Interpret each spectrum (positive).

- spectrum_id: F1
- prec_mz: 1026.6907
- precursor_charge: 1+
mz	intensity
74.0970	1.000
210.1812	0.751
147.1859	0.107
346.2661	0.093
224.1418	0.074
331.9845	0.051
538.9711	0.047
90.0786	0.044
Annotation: No annotation. Retention 1.2 min.

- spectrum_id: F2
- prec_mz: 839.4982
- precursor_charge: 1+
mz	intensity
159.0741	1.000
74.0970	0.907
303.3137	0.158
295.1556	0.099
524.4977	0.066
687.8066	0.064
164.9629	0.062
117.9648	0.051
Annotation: Not annotated. Retention 1.1 min.

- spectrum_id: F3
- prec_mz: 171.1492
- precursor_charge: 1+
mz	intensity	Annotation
89.0714	1.000	C3H9N2O+ (C6H10 lost)
171.1493	0.909	precursor
72.0450	0.896	C3H6NO+ (C6H13N lost)
83.0861	0.262	C6H11+ (C3H8N2O lost)
55.0548	0.098	C4H7+ (C5H12N2O lost)
Annotation: C9H19N2O+; most likely C9H18N2O as [M+H]+. No structure assigned. Retention 1.1 min.
Ranked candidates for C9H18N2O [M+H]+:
- 3-Cyclohexyl-1,1-dimethylurea, CN(C)C(=O)NC1CCCCC1 28%
- something else 72%

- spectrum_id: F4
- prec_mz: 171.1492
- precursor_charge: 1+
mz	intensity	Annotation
171.1493	1.000	precursor
89.0715	0.991	C3H9N2O+ (C6H10 lost)
72.0450	0.918	C3H6NO+ (C6H13N lost)
83.0861	0.258	C6H11+ (C3H8N2O lost)
55.0550	0.089	C4H7+ (C5H12N2O lost)
Annotation: C9H19N2O+; most likely C9H18N2O as [M+H]+. No structure assigned. Retention 1.2 min.
Ranked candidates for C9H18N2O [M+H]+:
- 3-Cyclohexyl-1,1-dimethylurea, CN(C)C(=O)NC1CCCCC1 28%
- something else 72%

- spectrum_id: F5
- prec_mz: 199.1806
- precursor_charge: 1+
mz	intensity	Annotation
74.0970	1.000	C4H12N+ (C7H11NO lost)
100.0760	0.293	C5H10NO+ (C6H13N lost)
199.1806	0.249	precursor
83.0860	0.073	C6H11+ (C5H12N2O lost)
72.0451	0.059	C3H6NO+ (C8H17N lost)
148.9769	0.037
69.0706	0.036
188.9252	0.034
Annotation: C11H23N2O+; most likely C11H22N2O as [M+H]+. No structure assigned. Retention 1.3 min.
Ranked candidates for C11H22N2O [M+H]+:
- 3-cyclohexyl-1,1-diethylurea, CCN(CC)C(=O)NC1CCCCC1 20%
- something else 80%

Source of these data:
Acquired on: Q Exactive HF
Study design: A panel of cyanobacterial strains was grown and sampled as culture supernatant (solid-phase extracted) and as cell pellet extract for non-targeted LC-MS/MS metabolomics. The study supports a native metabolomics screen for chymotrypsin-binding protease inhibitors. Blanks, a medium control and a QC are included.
Sample metadata: method: C18 reverse phase, positive ESI, Q Exactive HF; run type: medium control
Study: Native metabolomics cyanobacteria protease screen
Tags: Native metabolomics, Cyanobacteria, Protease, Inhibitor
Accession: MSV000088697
